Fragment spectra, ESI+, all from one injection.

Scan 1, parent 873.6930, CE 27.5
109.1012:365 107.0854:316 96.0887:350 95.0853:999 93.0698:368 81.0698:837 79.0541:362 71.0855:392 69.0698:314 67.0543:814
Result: Ion formula probably C55H94NaO6+.
Assigned peaks: 67.0543 = C5H7+; 69.0698 = C5H9+; 71.0855 = C5H11+; 79.0541 = C6H7+; 81.0698 = C6H9+; 93.0698 = C7H9+; 95.0853 = C7H11+; 107.0854 = C8H11+; 109.1012 = C8H13+

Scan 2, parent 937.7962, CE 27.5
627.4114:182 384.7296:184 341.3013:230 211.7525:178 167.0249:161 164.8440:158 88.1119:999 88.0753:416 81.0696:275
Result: Ion formula C59H105N2O6+; adduct and structure open. Another ion of the same compound would help confirm this. (p = 0.91).
Assigned peaks: 81.0696 = C6H9+; 88.0753 = C4H10NO+; 88.1119 = C5H14N+

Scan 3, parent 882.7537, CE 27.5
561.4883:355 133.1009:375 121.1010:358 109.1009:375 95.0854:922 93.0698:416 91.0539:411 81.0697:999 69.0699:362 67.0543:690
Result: Ion formula C56H100NO6+; adduct and structure open. Class: Glycerolipids. (p = 0.99).
Assigned peaks: 67.0543 = C5H7+; 69.0699 = C5H9+; 81.0697 = C6H9+; 91.0539 = C7H7+; 93.0698 = C7H9+; 95.0854 = C7H11+; 109.1009 = C8H13+; 121.1010 = C9H13+; 133.1009 = C10H13+; 561.4883 = C39H63NO+•
